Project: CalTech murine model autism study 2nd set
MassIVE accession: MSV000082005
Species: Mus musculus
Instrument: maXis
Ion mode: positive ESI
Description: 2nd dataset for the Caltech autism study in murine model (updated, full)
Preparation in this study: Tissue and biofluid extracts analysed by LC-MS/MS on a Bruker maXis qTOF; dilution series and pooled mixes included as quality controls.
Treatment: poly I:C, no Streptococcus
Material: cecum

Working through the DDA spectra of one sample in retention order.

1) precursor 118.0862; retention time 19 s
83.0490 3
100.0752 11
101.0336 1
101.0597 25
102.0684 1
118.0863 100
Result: The ion is C5H12NO2+. Estimated probability 1.00.
Peak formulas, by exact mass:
83.0490: C5H7O+
100.0752: C5H10NO+
101.0597: C5H9O2+
118.0863: C5H12NO2+ (precursor)

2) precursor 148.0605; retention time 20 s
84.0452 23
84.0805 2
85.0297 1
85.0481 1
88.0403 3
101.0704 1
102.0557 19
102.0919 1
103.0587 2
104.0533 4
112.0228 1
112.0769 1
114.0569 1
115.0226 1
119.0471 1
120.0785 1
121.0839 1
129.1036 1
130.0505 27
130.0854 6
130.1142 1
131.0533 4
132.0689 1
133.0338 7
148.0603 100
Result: Best structure, with high confidence: glutamic acid, NC(CCC(=O)O)C(=O)O (C5H9NO4, [M+H]+). Likely class: Carboxylic acids and derivatives. Estimated probability 0.94.
Possible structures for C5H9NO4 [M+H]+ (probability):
0.94 glutamic acid, NC(CCC(=O)O)C(=O)O
0.06 something else
Peak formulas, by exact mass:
84.0452: C4H6NO+
102.0557: C4H8NO2+
130.0505: C5H8NO3+
148.0603: C5H10NO4+ (precursor)

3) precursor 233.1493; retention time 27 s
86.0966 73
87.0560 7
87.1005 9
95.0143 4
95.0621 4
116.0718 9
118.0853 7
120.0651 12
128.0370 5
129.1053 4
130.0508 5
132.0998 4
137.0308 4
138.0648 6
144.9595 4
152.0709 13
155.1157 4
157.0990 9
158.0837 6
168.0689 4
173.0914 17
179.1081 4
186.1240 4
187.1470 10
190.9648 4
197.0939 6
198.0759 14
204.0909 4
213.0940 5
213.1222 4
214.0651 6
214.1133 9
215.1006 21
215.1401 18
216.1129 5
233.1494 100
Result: The ion is C10H21N2O4+. Likely class: Carboxylic acids and derivatives. Estimated probability 0.95.
Peak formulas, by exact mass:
86.0966: C5H12N+
87.0560: C3H7N2O+
118.0853: C5H12NO2+
120.0651: C4H10NO3+
130.0508: C5H8NO3+
152.0709: C8H10NO2+
173.0914: C7H13N2O3+
233.1494: C10H21N2O4+ (precursor)

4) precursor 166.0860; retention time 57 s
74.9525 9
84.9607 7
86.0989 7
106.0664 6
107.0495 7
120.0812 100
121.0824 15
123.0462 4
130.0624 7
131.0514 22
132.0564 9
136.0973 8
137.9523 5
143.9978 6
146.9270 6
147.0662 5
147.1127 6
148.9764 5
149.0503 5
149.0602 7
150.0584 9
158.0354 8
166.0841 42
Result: The ion is C9H12NO2+. Possibly formed in the source. Estimated probability 1.00.
Peak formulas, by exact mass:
107.0495: C7H7O+
120.0812: C8H10N+
149.0602: C9H9O2+

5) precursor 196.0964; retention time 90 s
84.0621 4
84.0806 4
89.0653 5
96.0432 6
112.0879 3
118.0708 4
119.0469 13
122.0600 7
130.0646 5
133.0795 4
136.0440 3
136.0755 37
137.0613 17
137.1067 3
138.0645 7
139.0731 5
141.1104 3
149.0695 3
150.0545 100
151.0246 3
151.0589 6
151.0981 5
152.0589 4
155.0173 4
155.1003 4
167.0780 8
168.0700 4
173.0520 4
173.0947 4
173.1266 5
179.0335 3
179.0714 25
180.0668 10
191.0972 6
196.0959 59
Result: Ion C10H14NO3+, likely [M+H]+ of C10H13NO3; structure open. Estimated probability 0.91.
Peak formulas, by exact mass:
122.0600: C7H8NO+
130.0646: C9H8N+
136.0755: C8H10NO+
150.0545: C8H8NO2+
196.0959: C10H14NO3+ (precursor)
